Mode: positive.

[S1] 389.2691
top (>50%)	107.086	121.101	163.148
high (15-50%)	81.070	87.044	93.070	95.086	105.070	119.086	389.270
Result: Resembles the [M+H]+ spectrum of Bufalin (CC12CCC(O)CC1CCC1C2CCC2(C)C(c3ccc(=O)oc3)CCC12O, m/z 387.2530); the precursor differs by +H2. Likely C24H36O4, observed as [M+H]+. Most simply two more hydrogens (a reduced form), position undetermined. Treat the relationship as a lead only. RT 584 s.
Peaks:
81.070 = C6H9+
93.070 = C7H9+
95.086 = C7H11+
105.070 = C8H9+
107.086 = C8H11+
119.086 = C9H11+
163.148 = C12H19+
389.270 = C24H37O4+ precursor

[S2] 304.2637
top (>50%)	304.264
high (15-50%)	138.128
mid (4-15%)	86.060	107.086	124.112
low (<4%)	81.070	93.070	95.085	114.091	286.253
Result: C20H34NO+; most likely C20H33NO as [M+H]+. No structure assigned. Confidence 0.79. RT 540 s.
Peaks:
81.070 = C6H9+
86.060 = C4H8NO+
93.070 = C7H9+
95.085 = C7H11+
107.086 = C8H11+
114.091 = C6H12NO+
124.112 = C8H14N+
138.128 = C9H16N+
286.253 = C20H32N+ (loss of H2O)
304.264 = C20H34NO+ precursor

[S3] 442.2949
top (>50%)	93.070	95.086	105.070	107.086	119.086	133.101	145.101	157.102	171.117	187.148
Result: The ion is C27H40NO4+. Confidence 0.95. RT 564 s.
Peaks:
93.070 = C7H9+
95.086 = C7H11+
105.070 = C8H9+
107.086 = C8H11+
119.086 = C9H11+
157.102 = C12H13+
171.117 = C13H15+
187.148 = C14H19+

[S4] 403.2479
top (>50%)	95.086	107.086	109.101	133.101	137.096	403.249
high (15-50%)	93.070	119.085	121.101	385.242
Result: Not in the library, but it fragments like 5-[2-(furan-3-yl)ethyl]-8-hydroxy-5,6,8a-trimethyl-3,4,4a,6,7,8-hexahydronaphthalene-1-carboxylic acid (CC1CC(O)C2(C)C(C(=O)O)=CCCC2C1(C)CCc1ccoc1) offset by +70.0419 = +C4H6O. Ion C24H35O5+, neutral C24H34O5. The scaffold is a hypothesis. RT 536 s.
Peaks:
93.070 = C7H9+
95.086 = C7H11+
107.086 = C8H11+
109.101 = C8H13+
119.085 = C9H11+
137.096 = C9H13O+
403.249 = C24H35O5+ precursor

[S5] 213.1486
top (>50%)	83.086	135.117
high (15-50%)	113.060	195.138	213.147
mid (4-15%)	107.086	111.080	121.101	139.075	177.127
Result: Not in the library, but it fragments like 2-((1S)-1-Hydroxypentyl)-4-methoxy-2,3-dihydropyran-6-one (CCCCC(O)C1CC(OC)=CC(=O)O1) offset by -1.9793 = +CH2 -O. So [M+H]+ of C12H20O3. Treat the relationship as a lead only. RT 520 s.
Peaks:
83.086 = C6H11+
107.086 = C8H11+
111.080 = C7H11O+
113.060 = C6H9O2+
135.117 = C10H15+ (loss of C2H6O3)
139.075 = C8H11O2+ (loss of C4H10O)
177.127 = C12H17O+ (loss of 2 H2O)
195.138 = C12H19O2+ (loss of H2O)
213.147 = C12H21O3+ precursor

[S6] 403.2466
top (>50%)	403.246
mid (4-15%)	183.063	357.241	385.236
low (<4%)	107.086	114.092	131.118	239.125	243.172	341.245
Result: C22H36NaO5+; most likely C22H36O5 as [M+Na]+. No structure assigned. Likely class: Fatty Acyls. Confidence 0.92. RT 580 s.
Peaks:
107.086 = C8H11+
183.063 = C7H12NaO4+
239.125 = C11H20NaO4+
243.172 = C15H24NaO+
341.245 = C21H34NaO2+ (loss of CH2O3)
357.241 = C21H34NaO3+ (loss of CH2O2)
385.236 = C22H34NaO4+ (loss of H2O)
403.246 = C22H36NaO5+ precursor

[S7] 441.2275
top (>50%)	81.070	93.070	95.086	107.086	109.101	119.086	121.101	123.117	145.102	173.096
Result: Ion formula probably C26H33O6+. Confidence 0.78. RT 627 s.
Peaks:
81.070 = C6H9+
93.070 = C7H9+
95.086 = C7H11+
107.086 = C8H11+
109.101 = C8H13+
119.086 = C9H11+
123.117 = C9H15+
173.096 = C12H13O+

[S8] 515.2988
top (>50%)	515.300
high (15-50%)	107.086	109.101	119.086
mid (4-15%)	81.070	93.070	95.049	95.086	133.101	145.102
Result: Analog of carbenoxolone (CC1(C(=O)O)CCC2(C)CCC3(C)C(=CC(=O)C4C5(C)CCC(OC(=O)CCC(=O)O)C(C)(C)C5CCC43C)C2C1); mass difference -56.0626, -C4H8. Ion C30H43O7+, neutral C30H42O7. The formula is firmer than the structure. RT 584 s.
Peaks:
81.070 = C6H9+
93.070 = C7H9+
95.049 = C6H7O+
95.086 = C7H11+
107.086 = C8H11+
109.101 = C8H13+
119.086 = C9H11+
515.300 = C30H43O7+ precursor

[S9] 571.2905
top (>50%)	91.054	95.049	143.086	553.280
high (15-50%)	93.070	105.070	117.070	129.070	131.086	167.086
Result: The ion is C32H43O9+. Confidence 0.96. RT 583 s.
Peaks:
91.054 = C7H7+
93.070 = C7H9+
95.049 = C6H7O+
105.070 = C8H9+
117.070 = C9H9+
129.070 = C10H9+
131.086 = C10H11+
143.086 = C11H11+
167.086 = C13H11+
553.280 = C32H41O8+ (loss of H2O)

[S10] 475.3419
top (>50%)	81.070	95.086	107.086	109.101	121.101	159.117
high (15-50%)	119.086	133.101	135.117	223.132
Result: The ion is C29H47O5+. Confidence 0.98. RT 597 s.
Peaks:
81.070 = C6H9+
95.086 = C7H11+
107.086 = C8H11+
109.101 = C8H13+
119.086 = C9H11+
135.117 = C10H15+

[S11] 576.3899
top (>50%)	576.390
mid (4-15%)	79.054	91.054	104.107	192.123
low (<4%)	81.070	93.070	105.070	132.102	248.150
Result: The ion is C33H54NO7+. Confidence 0.99. RT 617 s.
Peaks:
79.054 = C6H7+
81.070 = C6H9+
91.054 = C7H7+
93.070 = C7H9+
104.107 = C5H14NO+
105.070 = C8H9+
132.102 = C6H14NO2+
192.123 = C8H18NO4+
248.150 = C11H22NO5+
576.390 = C33H54NO7+ precursor

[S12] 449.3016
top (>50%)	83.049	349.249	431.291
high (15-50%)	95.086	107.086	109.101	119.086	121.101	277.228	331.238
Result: Ion formula probably C25H41N2O5+. Confidence 0.84. RT 588 s.
Peaks:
83.049 = C5H7O+
95.086 = C7H11+
107.086 = C8H11+
109.101 = C8H13+
119.086 = C9H11+
277.228 = C17H29N2O+
331.238 = C20H31N2O2+
349.249 = C20H33N2O3+
431.291 = C25H39N2O4+ (loss of H2O)

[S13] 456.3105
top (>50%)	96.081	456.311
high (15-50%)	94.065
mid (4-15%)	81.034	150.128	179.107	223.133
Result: The ion is C28H42NO4+. Confidence 0.97. RT 573 s.
Peaks:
81.034 = C5H5O+
94.065 = C6H8N+
96.081 = C6H10N+
150.128 = C10H16N+
179.107 = C11H15O2+
223.133 = C13H19O3+
456.311 = C28H42NO4+ precursor

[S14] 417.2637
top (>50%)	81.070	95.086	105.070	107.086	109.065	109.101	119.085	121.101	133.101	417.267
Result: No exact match. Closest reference: Bufalin, CC12CCC(O)CC1CCC1C2CCC2(C)C(c3ccc(=O)oc3)CCC12O ([M+H]+ 387.2530), shifted by +30.0106 (+CH2O). Likely C25H36O5, observed as [M+H]+. The scaffold is a hypothesis. RT 592 s.
Peaks:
81.070 = C6H9+
95.086 = C7H11+
105.070 = C8H9+
107.086 = C8H11+
109.065 = C7H9O+
109.101 = C8H13+
119.085 = C9H11+
417.267 = C25H37O5+ precursor

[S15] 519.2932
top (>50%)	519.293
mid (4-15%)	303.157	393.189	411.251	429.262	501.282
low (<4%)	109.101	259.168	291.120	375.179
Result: C27H44NaO8+; most likely C27H44O8 as [M+Na]+. No structure assigned. Confidence 0.96. RT 619 s.
Peaks:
109.101 = C8H13+
291.120 = C14H20NaO5+
303.157 = C16H24NaO4+
375.179 = C19H28NaO6+
393.189 = C19H30NaO7+
411.251 = C24H36NaO4+
429.262 = C24H38NaO5+ (loss of C3H6O3)
501.282 = C27H42NaO7+ (loss of H2O)
519.293 = C27H44NaO8+ precursor

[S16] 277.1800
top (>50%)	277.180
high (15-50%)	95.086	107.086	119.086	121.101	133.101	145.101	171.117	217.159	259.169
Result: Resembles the [M+H-H2O]+ spectrum of Walleminone (C=C1CC(O)C(O)C(C)C(=O)CC2C1CC2(C)C, m/z 235.1693); the precursor differs by +C2H2O. That gives C17H25O3+. Treat the relationship as a lead only. RT 553 s.
Peaks:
95.086 = C7H11+
107.086 = C8H11+
119.086 = C9H11+
171.117 = C13H15+
217.159 = C15H21O+ (loss of C2H4O2)
259.169 = C17H23O2+ (loss of H2O)
277.180 = C17H25O3+ precursor

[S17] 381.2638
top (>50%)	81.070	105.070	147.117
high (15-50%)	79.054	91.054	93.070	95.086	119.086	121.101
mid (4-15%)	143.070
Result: C22H37O5+; most likely C22H36O5 as [M+H]+. No structure assigned. Confidence 0.78. RT 580 s.
Peaks:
79.054 = C6H7+
81.070 = C6H9+
91.054 = C7H7+
93.070 = C7H9+
95.086 = C7H11+
105.070 = C8H9+
119.086 = C9H11+
143.070 = C7H11O3+
147.117 = C11H15+

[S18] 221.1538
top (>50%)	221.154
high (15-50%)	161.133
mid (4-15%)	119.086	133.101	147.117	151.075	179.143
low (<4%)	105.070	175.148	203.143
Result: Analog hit: Walleminone | C=C1CC(O)C(O)C(C)C(=O)CC2C1CC2(C)C | [M+H-H2O]+ | delta -14.0157 | -CH2. Ion formula C14H21O2+. The link is tentative. RT 579 s.
Peaks:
105.070 = C8H9+
119.086 = C9H11+
147.117 = C11H15+ (loss of C3H6O2)
151.075 = C9H11O2+ (loss of C5H10)
161.133 = C12H17+ (loss of C2H4O2)
175.148 = C13H19+ (loss of CH2O2)
203.143 = C14H19O+ (loss of H2O)
221.154 = C14H21O2+ precursor

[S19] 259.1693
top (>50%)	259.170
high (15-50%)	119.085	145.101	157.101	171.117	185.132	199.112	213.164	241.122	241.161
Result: The ion is C17H23O2+. Confidence 1.00. RT 534 s.
Peaks:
119.085 = C9H11+
157.101 = C12H13+
171.117 = C13H15+ (loss of C4H8O2)
185.132 = C14H17+ (loss of C3H6O2)
199.112 = C14H15O+ (loss of C3H8O)
213.164 = C16H21+ (loss of CH2O2)
259.170 = C17H23O2+ precursor

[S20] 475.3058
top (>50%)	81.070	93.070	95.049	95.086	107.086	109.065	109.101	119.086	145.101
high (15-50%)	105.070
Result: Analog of Alisol C monoacetate (CC(=O)OC(CC(C)C1=C2CC(O)C3C4(C)CCC(=O)C(C)(C)C4CCC3(C)C2(C)CC1=O)C1OC1(C)C); mass difference -54.0470, -C4H6. Formula C28H42O6, [M+H]+. The scaffold is a hypothesis. RT 579 s.
Peaks:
81.070 = C6H9+
93.070 = C7H9+
95.049 = C6H7O+
95.086 = C7H11+
105.070 = C8H9+
107.086 = C8H11+
109.065 = C7H9O+
109.101 = C8H13+
119.086 = C9H11+

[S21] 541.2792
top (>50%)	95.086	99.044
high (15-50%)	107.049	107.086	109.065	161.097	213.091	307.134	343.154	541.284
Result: The ion is C31H41O8+. Confidence 0.99. RT 622 s.
Peaks:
95.086 = C7H11+
99.044 = C5H7O2+
107.049 = C7H7O+
107.086 = C8H11+
109.065 = C7H9O+
161.097 = C11H13O+
213.091 = C14H13O2+
307.134 = C20H19O3+
343.154 = C20H23O5+
541.284 = C31H41O8+ precursor

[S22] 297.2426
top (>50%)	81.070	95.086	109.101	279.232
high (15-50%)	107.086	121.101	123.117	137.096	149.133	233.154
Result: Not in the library, but it fragments like 8-[3-oxo-2-[(E)-pent-2-enyl]cyclopenten-1-yl]octanoic acid (CCC=CCC1=C(CCCCCCCC(=O)O)CCC1=O) offset by +4.0313 = +H4. So [M+H]+ of C18H32O3. The link is tentative. RT 617 s.
Peaks:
81.070 = C6H9+
95.086 = C7H11+
107.086 = C8H11+
109.101 = C8H13+
123.117 = C9H15+
137.096 = C9H13O+
149.133 = C11H17+
279.232 = C18H31O2+ (loss of H2O)

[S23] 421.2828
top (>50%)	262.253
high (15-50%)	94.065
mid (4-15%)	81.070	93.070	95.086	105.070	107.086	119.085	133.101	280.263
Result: C20H42N2O5P+; most likely C20H41N2O5P as [M+H]+. No structure assigned. Likely class: Organic phosphoric acids and derivatives. Confidence 0.93. RT 524 s.
Peaks:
81.070 = C6H9+
93.070 = C7H9+
94.065 = C6H8N+
95.086 = C7H11+
105.070 = C8H9+
107.086 = C8H11+
119.085 = C9H11+
262.253 = C18H32N+
280.263 = C18H34NO+
Structure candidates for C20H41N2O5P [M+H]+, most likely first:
CCCCCCCCCC=CCCC=CC(O)C(N)COP(=O)(O)OCCN (in silico) 0.16
none of these 0.84

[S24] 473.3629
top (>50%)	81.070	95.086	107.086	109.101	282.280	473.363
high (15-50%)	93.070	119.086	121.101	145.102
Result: The ion is C30H49O4+. Confidence 0.99. RT 618 s.
Peaks:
81.070 = C6H9+
93.070 = C7H9+
95.086 = C7H11+
107.086 = C8H11+
109.101 = C8H13+
119.086 = C9H11+
473.363 = C30H49O4+ precursor

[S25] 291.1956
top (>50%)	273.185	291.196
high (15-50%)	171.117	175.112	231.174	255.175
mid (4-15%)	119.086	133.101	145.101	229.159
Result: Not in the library, but it fragments like parthenolide (C=C1C(=O)OC2C1CCC(C)=CCCC1(C)OC21) offset by +42.0470 = +C3H6. Ion C18H27O3+, neutral C18H26O3. The link is tentative. RT 549 s.
Peaks:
119.086 = C9H11+
171.117 = C13H15+
175.112 = C12H15O+
231.174 = C16H23O+ (loss of C2H4O2)
255.175 = C18H23O+ (loss of 2 H2O)
273.185 = C18H25O2+ (loss of H2O)
291.196 = C18H27O3+ precursor

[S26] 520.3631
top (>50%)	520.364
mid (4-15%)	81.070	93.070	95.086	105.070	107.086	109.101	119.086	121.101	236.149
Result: Level 3: LDGTS 20:5 | C30H49NO6 | [M+H]+. RT 595 s.
Peaks:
81.070 = C6H9+
93.070 = C7H9+
95.086 = C7H11+
105.070 = C8H9+
107.086 = C8H11+
109.101 = C8H13+
119.086 = C9H11+
236.149 = C10H22NO5+
520.364 = C30H50NO6+ precursor

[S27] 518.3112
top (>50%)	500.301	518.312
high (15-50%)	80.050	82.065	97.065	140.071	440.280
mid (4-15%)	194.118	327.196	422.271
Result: The ion is C29H44NO7+. Confidence 0.97. RT 568 s.
Peaks:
80.050 = C5H6N+
82.065 = C5H8N+
97.065 = C6H9O+
140.071 = C7H10NO2+
194.118 = C11H16NO2+
327.196 = C21H27O3+
422.271 = C27H36NO3+ (loss of C2H8O4)
440.280 = C27H38NO4+ (loss of C2H6O3)
500.301 = C29H42NO6+ (loss of H2O)
518.312 = C29H44NO7+ precursor

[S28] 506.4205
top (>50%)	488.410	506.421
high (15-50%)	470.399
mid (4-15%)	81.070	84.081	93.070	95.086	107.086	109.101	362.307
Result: The ion is C31H56NO4+. Confidence 0.90. RT 573 s.
Peaks:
81.070 = C6H9+
84.081 = C5H10N+
93.070 = C7H9+
95.086 = C7H11+
107.086 = C8H11+
109.101 = C8H13+
470.399 = C31H52NO2+ (loss of 2 H2O)
488.410 = C31H54NO3+ (loss of H2O)
506.421 = C31H56NO4+ precursor

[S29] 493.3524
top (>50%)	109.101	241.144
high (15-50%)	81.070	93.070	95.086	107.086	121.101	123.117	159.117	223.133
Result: The ion is C29H49O6+. Confidence 1.00. RT 596 s.
Peaks:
81.070 = C6H9+
93.070 = C7H9+
95.086 = C7H11+
107.086 = C8H11+
109.101 = C8H13+
123.117 = C9H15+
223.133 = C13H19O3+
241.144 = C13H21O4+

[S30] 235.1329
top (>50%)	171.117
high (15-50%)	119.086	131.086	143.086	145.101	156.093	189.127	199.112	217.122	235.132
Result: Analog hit: Damsin | C=C1C(=O)OC2C1CCC(C)C1CCC(=O)C12C | [M+H]+ | delta -14.0157 | -CH2. That gives C14H18O3 ([M+H]+). Most simply one CH2 fewer (demethylated form or lower homolog), position undetermined. Treat the relationship as a lead only. RT 533 s.
Peaks:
119.086 = C9H11+
131.086 = C10H11+
143.086 = C11H11+ (loss of C3H8O3)
171.117 = C13H15+ (loss of CH2O2 + H2O)
189.127 = C13H17O+ (loss of CH2O2)
199.112 = C14H15O+ (loss of 2 H2O)
217.122 = C14H17O2+ (loss of H2O)
235.132 = C14H19O3+ precursor

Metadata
Source given for the study: environmental samples
MS platform: Q Exactive
Method: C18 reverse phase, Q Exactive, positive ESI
Extract: solid phase extraction (PPL), methanol
Material: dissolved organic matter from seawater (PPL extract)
Project: Lab ETNP 2017 and 2018
Keywords: DOM, marine metabolomes
Accession: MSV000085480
